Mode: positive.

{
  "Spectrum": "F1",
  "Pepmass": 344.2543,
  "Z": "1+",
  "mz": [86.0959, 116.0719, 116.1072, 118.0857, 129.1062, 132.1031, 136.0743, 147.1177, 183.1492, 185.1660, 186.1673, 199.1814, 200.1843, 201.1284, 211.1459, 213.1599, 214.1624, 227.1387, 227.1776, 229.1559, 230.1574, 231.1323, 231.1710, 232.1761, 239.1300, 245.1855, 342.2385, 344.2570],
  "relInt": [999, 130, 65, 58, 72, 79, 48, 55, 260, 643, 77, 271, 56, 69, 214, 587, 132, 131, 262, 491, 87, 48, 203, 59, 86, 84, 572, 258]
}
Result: C17H34N3O4+; most likely C17H33N3O4 as [M+H]+. No structure assigned. RT 172 s.
Assigned peaks: m/z 344.2570 C17H34N3O4+ (precursor); m/z 245.1855 C12H25N2O3+ loss of C5H9NO; m/z 231.1710 C11H23N2O3+; m/z 231.1323 C10H19N2O4+; m/z 229.1559 C11H21N2O3+; m/z 227.1776 C12H23N2O2+; m/z 227.1387 C11H19N2O3+; m/z 213.1599 C11H21N2O2+; m/z 211.1459 C11H19N2O2+; m/z 201.1284 C14H17O+; m/z 199.1814 C11H23N2O+; m/z 185.1660 C10H21N2O+; m/z 183.1492 C10H19N2O+; m/z 147.1177 C11H15+; m/z 136.0743 C8H10NO+; m/z 132.1031 C6H14NO2+; m/z 118.0857 C5H12NO2+; m/z 116.1072 C6H14NO+; m/z 116.0719 C5H10NO2+; m/z 86.0959 C5H12N+

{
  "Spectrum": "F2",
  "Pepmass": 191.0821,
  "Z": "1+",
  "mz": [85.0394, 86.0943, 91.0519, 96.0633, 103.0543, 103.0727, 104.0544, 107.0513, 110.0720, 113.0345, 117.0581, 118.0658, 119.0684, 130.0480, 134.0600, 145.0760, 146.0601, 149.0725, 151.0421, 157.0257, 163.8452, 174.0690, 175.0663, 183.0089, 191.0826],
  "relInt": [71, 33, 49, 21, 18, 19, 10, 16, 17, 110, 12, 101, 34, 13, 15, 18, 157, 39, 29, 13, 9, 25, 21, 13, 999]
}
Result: Best ion formula, uncertain: C10H11N2O2+. RT 172 s.
Assigned peaks: m/z 191.0826 C10H11N2O2+ (precursor); m/z 149.0725 C8H9N2O+ loss of C2H2O; m/z 146.0601 C9H8NO+ loss of CH3NO; m/z 145.0760 C9H9N2+ loss of CH2O2; m/z 134.0600 C8H8NO+ loss of C2H3NO; m/z 118.0658 C8H8N+ loss of C2H3NO2; m/z 113.0345 C4H5N2O2+ loss of C6H6; m/z 103.0543 C8H7+ loss of C2H4N2O2; m/z 91.0519 C2H7N2O2+; m/z 85.0394 C3H5N2O+

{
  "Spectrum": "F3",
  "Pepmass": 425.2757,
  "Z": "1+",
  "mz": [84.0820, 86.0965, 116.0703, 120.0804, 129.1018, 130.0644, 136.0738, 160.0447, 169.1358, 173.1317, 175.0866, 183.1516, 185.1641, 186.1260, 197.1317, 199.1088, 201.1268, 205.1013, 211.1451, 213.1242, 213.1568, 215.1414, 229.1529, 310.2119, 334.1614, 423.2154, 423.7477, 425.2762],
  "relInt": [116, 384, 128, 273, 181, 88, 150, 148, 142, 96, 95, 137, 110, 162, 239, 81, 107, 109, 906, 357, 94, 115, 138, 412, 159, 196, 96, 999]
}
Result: C21H37N4O5+; most likely C21H36N4O5 as [M+H]+. No structure assigned. RT 175 s.
Possible structures for C21H36N4O5 [M+H]+ (probability): 0.09 CC(C)CC(N)C(=O)N1CCCC1C(=O)NC(C(=O)N1CCCC1C(=O)O)C(C)C (in silico); 0.03 CCC(C)C(N)C(=O)N1CCCC1C(=O)NC(C(=O)N1CCCC1C(=O)O)C(C)C (in silico); 0.88 other
Assigned peaks: m/z 425.2762 C21H37N4O5+ (precursor); m/z 310.2119 C16H28N3O3+; m/z 229.1529 C11H21N2O3+; m/z 213.1242 C10H17N2O3+; m/z 211.1451 C11H19N2O2+; m/z 205.1013 C16H13+; m/z 201.1268 C14H17O+; m/z 199.1088 C9H15N2O3+; m/z 197.1317 C15H17+; m/z 185.1641 C10H21N2O+; m/z 175.0866 C10H11N2O+; m/z 173.1317 C13H17+; m/z 130.0644 C9H8N+; m/z 129.1018 C6H13N2O+; m/z 120.0804 C8H10N+; m/z 116.0703 C5H10NO2+; m/z 86.0965 C5H12N+; m/z 84.0820 C5H10N+

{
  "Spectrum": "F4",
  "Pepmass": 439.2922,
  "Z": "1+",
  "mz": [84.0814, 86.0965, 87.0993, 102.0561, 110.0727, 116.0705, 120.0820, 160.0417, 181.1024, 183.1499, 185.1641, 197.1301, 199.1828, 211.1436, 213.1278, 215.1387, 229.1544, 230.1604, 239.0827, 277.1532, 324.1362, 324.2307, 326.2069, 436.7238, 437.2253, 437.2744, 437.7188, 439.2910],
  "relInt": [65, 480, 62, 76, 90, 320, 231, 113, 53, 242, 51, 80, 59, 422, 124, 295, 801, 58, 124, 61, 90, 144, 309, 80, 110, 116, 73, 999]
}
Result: C22H39N4O5+; most likely C22H38N4O5 as [M+H]+. No structure assigned. RT 182 s.
Assigned peaks: m/z 439.2910 C22H39N4O5+ (precursor); m/z 326.2069 C16H28N3O4+; m/z 324.2307 C17H30N3O3+; m/z 239.0827 C14H11N2O2+; m/z 229.1544 C11H21N2O3+; m/z 215.1387 C10H19N2O3+; m/z 213.1278 C15H17O+; m/z 211.1436 C11H19N2O2+; m/z 199.1828 C11H23N2O+; m/z 197.1301 C10H17N2O2+; m/z 185.1641 C10H21N2O+; m/z 183.1499 C10H19N2O+; m/z 181.1024 C14H13+; m/z 120.0820 C8H10N+; m/z 116.0705 C5H10NO2+; m/z 102.0561 C4H8NO2+; m/z 86.0965 C5H12N+; m/z 84.0814 C5H10N+

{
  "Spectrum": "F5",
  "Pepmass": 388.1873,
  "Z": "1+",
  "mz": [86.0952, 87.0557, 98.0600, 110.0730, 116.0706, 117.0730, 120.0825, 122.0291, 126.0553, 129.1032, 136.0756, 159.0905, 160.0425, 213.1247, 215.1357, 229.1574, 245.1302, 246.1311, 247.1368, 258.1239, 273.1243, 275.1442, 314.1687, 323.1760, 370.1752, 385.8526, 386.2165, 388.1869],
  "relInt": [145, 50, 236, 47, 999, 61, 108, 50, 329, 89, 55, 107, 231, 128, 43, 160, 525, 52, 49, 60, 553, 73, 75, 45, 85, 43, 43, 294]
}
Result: C20H26N3O5+; most likely C20H25N3O5 as [M+H]+. No structure assigned. Class: Carboxylic acids and derivatives. RT 187 s.
Possible structures for C20H25N3O5 [M+H]+ (probability): 0.20 O=CN1CCCC1C(=O)NC(Cc1ccccc1)C(=O)N1CCCC1C(=O)O (in silico); 0.80 other
Assigned peaks: m/z 388.1869 C20H26N3O5+ (precursor); m/z 370.1752 C20H24N3O4+ loss of H2O; m/z 273.1243 C15H17N2O3+; m/z 258.1239 C14H16N3O2+; m/z 245.1302 C14H17N2O2+; m/z 213.1247 C10H17N2O3+; m/z 159.0905 C10H11N2+; m/z 136.0756 C8H10NO+; m/z 129.1032 C6H13N2O+; m/z 126.0553 C6H8NO2+; m/z 120.0825 C8H10N+; m/z 116.0706 C5H10NO2+; m/z 98.0600 C5H8NO+; m/z 87.0557 C3H7N2O+; m/z 86.0952 C5H12N+

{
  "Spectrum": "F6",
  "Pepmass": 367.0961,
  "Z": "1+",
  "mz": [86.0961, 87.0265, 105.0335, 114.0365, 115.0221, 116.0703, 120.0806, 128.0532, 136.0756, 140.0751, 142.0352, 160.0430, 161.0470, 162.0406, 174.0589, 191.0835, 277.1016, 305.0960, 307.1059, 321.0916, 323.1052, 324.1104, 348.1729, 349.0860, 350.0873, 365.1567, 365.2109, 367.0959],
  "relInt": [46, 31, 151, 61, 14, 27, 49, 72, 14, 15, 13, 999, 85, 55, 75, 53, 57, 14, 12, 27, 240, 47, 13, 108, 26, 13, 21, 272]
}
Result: C16H19N2O6S+; most likely C16H18N2O6S as [M+H]+. No structure assigned. RT 189 s.
Possible structures for C16H18N2O6S [M+H]+ (probability): 0.15 CC1(C)SC(C(NC(=O)C(=O)c2ccccc2)C(=O)O)NC1C(=O)O (in silico); 0.06 CC1(C)SC(C(=O)C(NC(=O)c2ccccc2)C(=O)O)NC1C(=O)O (in silico); 0.79 other
Assigned peaks: m/z 367.0959 C16H19N2O6S+ (precursor); m/z 349.0860 C16H17N2O5S+ loss of H2O; m/z 323.1052 C15H19N2O4S+ loss of CO2; m/z 277.1016 C14H17N2O2S+ loss of C2H2O4; m/z 174.0589 C7H12NO2S+; m/z 162.0406 C5H8NO5+; m/z 160.0430 C6H10NO2S+; m/z 128.0532 C6H10NS+; m/z 120.0806 C8H10N+; m/z 114.0365 C5H8NS+; m/z 105.0335 C7H5O+; m/z 86.0961 C5H12N+

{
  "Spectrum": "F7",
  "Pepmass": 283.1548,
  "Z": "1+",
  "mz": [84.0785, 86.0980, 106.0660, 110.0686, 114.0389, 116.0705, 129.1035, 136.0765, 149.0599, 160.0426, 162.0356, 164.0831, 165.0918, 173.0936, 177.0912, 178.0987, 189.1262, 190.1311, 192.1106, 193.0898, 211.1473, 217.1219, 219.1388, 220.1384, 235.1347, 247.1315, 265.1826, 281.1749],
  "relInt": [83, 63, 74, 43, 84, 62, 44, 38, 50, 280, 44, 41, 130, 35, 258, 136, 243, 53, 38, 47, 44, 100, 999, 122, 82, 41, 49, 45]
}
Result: C15H23O5+; most likely C15H22O5 as [M+H]+. No structure assigned. RT 190 s.
Assigned peaks: m/z 247.1315 C15H19O3+ loss of 2 H2O; m/z 235.1347 C14H19O3+ loss of CH4O2; m/z 219.1388 C14H19O2+ loss of CH2O2 + H2O; m/z 217.1219 C14H17O2+ loss of CH6O3; m/z 189.1262 C13H17O+ loss of C2H6O4; m/z 177.0912 C11H13O2+; m/z 165.0918 C10H13O2+; m/z 149.0599 C9H9O2+

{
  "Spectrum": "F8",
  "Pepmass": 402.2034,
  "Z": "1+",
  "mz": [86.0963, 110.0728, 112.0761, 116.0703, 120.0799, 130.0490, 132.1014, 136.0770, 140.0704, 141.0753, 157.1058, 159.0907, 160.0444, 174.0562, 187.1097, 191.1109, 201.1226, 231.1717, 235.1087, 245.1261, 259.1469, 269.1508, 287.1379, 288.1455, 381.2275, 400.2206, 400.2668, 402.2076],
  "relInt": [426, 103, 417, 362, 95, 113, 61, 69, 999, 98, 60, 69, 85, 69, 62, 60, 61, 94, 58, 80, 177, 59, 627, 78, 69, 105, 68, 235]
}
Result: C21H28N3O5+; most likely C21H27N3O5 as [M+H]+. No structure assigned. Class: Polypeptides. RT 196 s.
Possible structures for C21H27N3O5 [M+H]+ (probability): 0.23 CC(=O)N1CCCC1C(=O)NC(Cc1ccccc1)C(=O)N1CCCC1C(=O)O (in silico); 0.77 other
Assigned peaks: m/z 402.2076 C21H28N3O5+ (precursor); m/z 287.1379 C16H19N2O3+; m/z 269.1508 C13H21N2O4+; m/z 235.1087 C12H15N2O3+; m/z 231.1717 C11H23N2O3+; m/z 201.1226 C9H17N2O3+; m/z 187.1097 C8H15N2O3+; m/z 174.0562 C10H8NO2+; m/z 159.0907 C10H11N2+; m/z 140.0704 C7H10NO2+; m/z 136.0770 C8H10NO+; m/z 132.1014 C6H14NO2+; m/z 130.0490 C5H8NO3+; m/z 120.0799 C8H10N+; m/z 116.0703 C5H10NO2+; m/z 112.0761 C6H10NO+; m/z 86.0963 C5H12N+

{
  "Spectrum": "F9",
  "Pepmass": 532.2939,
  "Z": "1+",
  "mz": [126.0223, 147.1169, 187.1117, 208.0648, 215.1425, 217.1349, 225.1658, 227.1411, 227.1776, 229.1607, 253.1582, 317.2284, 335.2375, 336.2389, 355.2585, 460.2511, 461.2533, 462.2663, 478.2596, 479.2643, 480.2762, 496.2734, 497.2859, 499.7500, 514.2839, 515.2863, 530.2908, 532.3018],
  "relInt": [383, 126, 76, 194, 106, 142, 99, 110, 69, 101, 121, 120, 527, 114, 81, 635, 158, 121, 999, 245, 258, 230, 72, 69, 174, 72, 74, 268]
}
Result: C26H46NO8S+; most likely C26H45NO8S as [M+H]+. No structure assigned. Class: Steroids and steroid derivatives. RT 229 s.
Possible structures for C26H45NO8S [M+H]+ (probability): 0.05 CC(CCC(=O)NCCS(=O)(=O)O)C1CCC2C3C(O)CC4C(O)C(O)CCC4(C)C3CC(O)C12C; 0.04 CC(CCC(=O)NCCS(=O)(=O)O)C1CCC2C3C(O)C(O)C4CC(O)CCC4(C)C3CC(O)C12C (in silico); 0.04 CC(CCC(=O)NCCS(=O)(=O)O)C1CCC2(O)C3C(O)CC4CC(O)CC(O)C4(C)C3CCC12C; 0.87 other
Assigned peaks: m/z 514.2839 C26H44NO7S+ loss of H2O; m/z 496.2734 C26H42NO6S+ loss of 2 H2O; m/z 460.2511 C26H38NO4S+ loss of H8O4; m/z 253.1582 C18H21O+; m/z 227.1776 C17H23+; m/z 227.1411 C16H19O+; m/z 215.1425 C15H19O+; m/z 208.0648 C7H14NO4S+; m/z 187.1117 C13H15O+; m/z 147.1169 C11H15+; m/z 126.0223 C2H8NO3S+

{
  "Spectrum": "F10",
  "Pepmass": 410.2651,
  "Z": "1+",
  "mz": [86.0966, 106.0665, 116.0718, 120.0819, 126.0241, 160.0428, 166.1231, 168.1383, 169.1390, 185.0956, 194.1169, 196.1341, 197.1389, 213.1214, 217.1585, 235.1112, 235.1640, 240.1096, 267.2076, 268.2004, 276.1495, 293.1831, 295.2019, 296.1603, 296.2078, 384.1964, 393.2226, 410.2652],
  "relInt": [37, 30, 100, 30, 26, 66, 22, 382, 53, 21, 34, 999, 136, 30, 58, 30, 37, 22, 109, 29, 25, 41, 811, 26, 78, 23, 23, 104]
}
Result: C21H36N3O5+; most likely C21H35N3O5 as [M+H]+. No structure assigned. Class: Carboxylic acids and derivatives. RT 251 s.
Assigned peaks: m/z 410.2652 C21H36N3O5+ (precursor); m/z 295.2019 C16H27N2O3+; m/z 267.2076 C15H27N2O2+; m/z 217.1585 C15H21O+; m/z 196.1341 C11H18NO2+; m/z 168.1383 C10H18NO+; m/z 116.0718 C5H10NO2+

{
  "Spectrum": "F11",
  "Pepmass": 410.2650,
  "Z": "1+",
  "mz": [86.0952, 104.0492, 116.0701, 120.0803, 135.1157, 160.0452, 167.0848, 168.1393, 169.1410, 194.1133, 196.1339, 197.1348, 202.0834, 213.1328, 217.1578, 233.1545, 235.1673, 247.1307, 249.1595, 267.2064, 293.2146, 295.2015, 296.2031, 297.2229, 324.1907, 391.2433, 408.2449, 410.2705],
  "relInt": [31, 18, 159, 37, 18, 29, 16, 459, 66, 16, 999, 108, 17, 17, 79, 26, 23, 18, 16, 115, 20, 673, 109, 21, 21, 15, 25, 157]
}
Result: C21H36N3O5+; most likely C21H35N3O5 as [M+H]+. No structure assigned. Class: Carboxylic acids and derivatives. RT 254 s.
Assigned peaks: m/z 410.2705 C21H36N3O5+ (precursor); m/z 295.2015 C16H27N2O3+; m/z 267.2064 C15H27N2O2+; m/z 217.1578 C15H21O+; m/z 196.1339 C11H18NO2+; m/z 168.1393 C10H18NO+; m/z 116.0701 C5H10NO2+

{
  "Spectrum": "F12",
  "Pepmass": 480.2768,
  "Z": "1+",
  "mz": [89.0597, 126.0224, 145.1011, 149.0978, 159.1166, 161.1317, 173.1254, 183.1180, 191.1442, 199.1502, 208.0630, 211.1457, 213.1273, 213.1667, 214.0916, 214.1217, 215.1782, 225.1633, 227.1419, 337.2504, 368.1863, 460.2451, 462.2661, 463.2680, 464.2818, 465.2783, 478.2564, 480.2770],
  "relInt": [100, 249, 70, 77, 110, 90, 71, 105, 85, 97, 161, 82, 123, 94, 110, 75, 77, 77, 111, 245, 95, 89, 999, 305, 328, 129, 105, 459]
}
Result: Taurocholic acid, CC(CCC(=O)NCCS(=O)(=O)O)C1CCC2C3C(O)CC4CC(O)CCC4(C)C3CC(O)C12C or a close isomer (C26H45NO7S, [M+H-2H2O]+). Class: Steroids and steroid derivatives. RT 262 s.
Possible structures for C26H45NO7S [M+H-2H2O]+ (probability): 0.24 Taurocholic acid, CC(CCC(=O)NCCS(=O)(=O)O)C1CCC2C3C(O)CC4CC(O)CCC4(C)C3CC(O)C12C; 0.06 taurohyocholic acid, CC(CCC(=O)NCCS(=O)(=O)O)C1CCC2C3C(O)C(O)C4CC(O)CCC4(C)C3CCC12C; 0.70 other
Assigned peaks: m/z 480.2770 C26H42NO5S+ (precursor); m/z 462.2661 C26H40NO4S+ loss of H2O; m/z 368.1863 C19H30NO4S+; m/z 337.2504 C24H33O+; m/z 227.1419 C16H19O+; m/z 225.1633 C17H21+; m/z 215.1782 C16H23+; m/z 214.1217 C14H16NO+; m/z 214.0916 C10H16NO2S+; m/z 213.1667 C13H25S+; m/z 213.1273 C15H17O+; m/z 191.1442 C13H19O+; m/z 183.1180 C14H15+; m/z 161.1317 C12H17+; m/z 159.1166 C12H15+; m/z 149.0978 C10H13O+; m/z 145.1011 C11H13+; m/z 126.0224 C2H8NO3S+

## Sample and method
Organism or sample type: Mus musculus
MS platform: maXis
Study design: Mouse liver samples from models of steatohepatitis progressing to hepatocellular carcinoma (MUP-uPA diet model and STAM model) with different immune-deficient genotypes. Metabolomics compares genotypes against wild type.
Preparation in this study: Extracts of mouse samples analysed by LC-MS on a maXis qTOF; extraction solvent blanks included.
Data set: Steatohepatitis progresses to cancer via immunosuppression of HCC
Keywords: HCC, NAFLD, NASH
